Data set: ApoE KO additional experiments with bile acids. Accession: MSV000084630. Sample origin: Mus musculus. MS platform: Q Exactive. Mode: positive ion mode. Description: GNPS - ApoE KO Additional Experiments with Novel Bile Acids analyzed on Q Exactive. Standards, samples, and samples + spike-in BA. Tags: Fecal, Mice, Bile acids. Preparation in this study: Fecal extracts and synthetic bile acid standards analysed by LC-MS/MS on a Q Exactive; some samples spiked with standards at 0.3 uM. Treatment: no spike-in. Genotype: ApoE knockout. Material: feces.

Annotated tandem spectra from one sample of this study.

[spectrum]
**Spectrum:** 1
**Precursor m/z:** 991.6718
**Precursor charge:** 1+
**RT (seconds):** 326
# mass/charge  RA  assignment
60.082  45  C3H10N+
71.074  11
86.097  148  C5H12N+
104.107  937  C5H14NO+
125.000  42  C2H6O4P+
184.073  999  C5H15NO4P+
258.110  11
313.274  23
478.329  77  C24H49NO6P+
496.340  373  C24H51NO7P+
The ion is C48H101N2O14P2+. Class: Glycerophospholipids. (p = 0.98)

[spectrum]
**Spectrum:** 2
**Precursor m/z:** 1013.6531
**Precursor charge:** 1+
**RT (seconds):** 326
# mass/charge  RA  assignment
60.082  18
71.074  13
86.097  143  C5H12N+
104.107  999  C5H14NO+
146.982  110  C2H5NaO4P+
313.274  60
459.248  301
518.322  225  C24H50NNaO7P+
The ion is C48H100N2NaO14P2+. Class: Glycerophospholipids. (p = 0.99)

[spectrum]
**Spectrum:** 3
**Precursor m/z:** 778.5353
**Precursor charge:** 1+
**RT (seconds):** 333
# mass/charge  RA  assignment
57.071  49  C4H9+
67.055  49  C5H7+
69.071  25
71.074  39
71.086  47  C5H11+
79.055  37
81.071  76  C6H9+
83.086  32
85.102  31
86.097  482  C5H12N+
93.070  55  C7H9+
95.086  81  C7H11+
107.086  35
109.102  40
121.101  36
135.117  19
146.982  999  C2H5NaO4P+
184.073  73
188.009  25
573.488  44
595.470  162
719.463  38
Lipid PC 34:3 (C42H78NO8P, [M+Na]+); chains and positions are not fixed. (p = 0.93)

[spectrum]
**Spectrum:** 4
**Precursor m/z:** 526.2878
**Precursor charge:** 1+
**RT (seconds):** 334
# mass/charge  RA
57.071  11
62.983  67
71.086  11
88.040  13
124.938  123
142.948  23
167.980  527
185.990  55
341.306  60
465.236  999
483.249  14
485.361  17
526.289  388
No annotation.

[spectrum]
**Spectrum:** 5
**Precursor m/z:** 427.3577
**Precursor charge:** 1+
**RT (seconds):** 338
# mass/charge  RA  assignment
55.055  37
57.071  53  C4H9+
69.071  222  C5H9+
71.086  31
81.071  57  C6H9+
83.086  101  C6H11+
95.086  52  C7H11+
97.102  57  C7H13+
109.102  36
111.117  34
137.096  22
149.096  69  C10H13O+
163.112  56  C11H15O+
165.091  999  C10H13O2+
175.112  27
177.091  61  C11H13O2+
191.107  71  C12H15O2+
203.107  63  C13H15O2+
205.122  118  C13H17O2+
219.138  32
231.138  21
427.358  87  precursor
The ion is C29H47O2+. Class: Prenol lipids. (p = 0.99)

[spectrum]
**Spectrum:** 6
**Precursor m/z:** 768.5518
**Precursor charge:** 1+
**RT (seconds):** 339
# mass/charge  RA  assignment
55.055  17
57.071  58  C4H9+
67.055  43  C5H7+
69.071  51  C5H9+
71.074  34
71.086  53  C5H11+
81.071  69  C6H9+
83.086  50  C6H11+
85.102  31
86.097  426  C5H12N+
95.086  94  C7H11+
97.102  38  C7H13+
109.102  50  C8H13+
121.102  31  C9H13+
123.117  18  C9H15+
135.117  26  C10H15+
146.982  999  C2H5NaO4P+
188.009  22
563.504  46
585.486  138  C36H66NaO4+
709.479  36  C38H71NaO8P+
768.548  27  precursor
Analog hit: PC 34:1 | [M+Na]+ | delta -14.0157 | -CH2. So [M+Na]+ of C41H80NO8P. Most simply one CH2 fewer (demethylated form or lower homolog), position undetermined. The scaffold is a hypothesis.

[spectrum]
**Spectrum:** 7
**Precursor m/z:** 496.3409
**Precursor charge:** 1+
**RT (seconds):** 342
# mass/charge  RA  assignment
60.082  55  C3H10N+
71.086  11
86.097  168  C5H12N+
104.108  818  C5H14NO+
125.000  64  C2H6O4P+
184.074  999  C5H15NO4P+
258.110  10
313.274  23
436.246  20
478.330  62  C24H49NO6P+
496.340  153  precursor
[M+H]+ of LPC 16:0, C24H50NO7P (rule-based lipid annotation).

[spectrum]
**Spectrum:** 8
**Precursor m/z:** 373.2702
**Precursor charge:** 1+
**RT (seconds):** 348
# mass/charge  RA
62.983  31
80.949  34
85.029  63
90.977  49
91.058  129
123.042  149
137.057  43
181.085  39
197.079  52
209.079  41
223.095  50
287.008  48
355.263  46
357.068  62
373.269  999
Unassigned.

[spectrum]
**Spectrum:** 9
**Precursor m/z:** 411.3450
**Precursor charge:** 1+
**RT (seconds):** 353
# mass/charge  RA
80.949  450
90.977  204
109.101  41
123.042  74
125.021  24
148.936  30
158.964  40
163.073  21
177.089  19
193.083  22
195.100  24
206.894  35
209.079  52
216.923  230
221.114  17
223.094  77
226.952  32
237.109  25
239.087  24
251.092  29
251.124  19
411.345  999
No annotation.

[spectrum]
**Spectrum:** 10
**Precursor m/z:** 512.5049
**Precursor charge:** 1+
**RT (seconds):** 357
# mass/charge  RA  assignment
57.071  55  C4H9+
69.070  17
70.066  50  C4H8N+
71.086  45  C5H11+
81.070  13
83.086  14
85.102  26
88.076  140  C4H10NO+
95.086  19
102.092  108  C5H12NO+
109.101  10
228.232  87  C14H30NO+
255.233  12
256.264  999  C16H34NO+
274.274  54  C16H36NO2+
283.263  896  C18H35O2+
311.294  65  C20H39O2+
512.504  985  precursor
The ion is C32H66NO3+. (p = 0.99)

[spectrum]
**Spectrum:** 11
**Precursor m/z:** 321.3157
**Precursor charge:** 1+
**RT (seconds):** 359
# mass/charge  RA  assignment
55.055  184  C4H7+
57.071  186  C4H9+
67.055  192  C5H7+
69.071  466  C5H9+
71.086  131  C5H11+
81.071  366  C6H9+
83.086  449  C6H11+
85.102  70  C6H13+
93.070  65  C7H9+
95.086  460  C7H11+
97.102  443  C7H13+
107.086  74  C8H11+
109.102  293  C8H13+
111.117  182  C8H15+
121.101  165  C9H13+
123.117  171  C9H15+
135.117  156  C10H15+
137.133  66  C10H17+
149.133  111  C11H17+
163.149  53  C12H19+
303.305  210  C22H39+
321.315  999  precursor
The ion is C22H41O+. Class: Fatty Acyls. (p = 1.00)

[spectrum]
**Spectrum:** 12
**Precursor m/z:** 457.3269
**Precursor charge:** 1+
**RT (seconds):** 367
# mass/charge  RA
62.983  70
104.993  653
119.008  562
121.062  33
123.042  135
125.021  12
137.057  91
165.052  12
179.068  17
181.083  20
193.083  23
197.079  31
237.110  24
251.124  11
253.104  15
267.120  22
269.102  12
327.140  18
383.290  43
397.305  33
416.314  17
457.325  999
Unassigned.
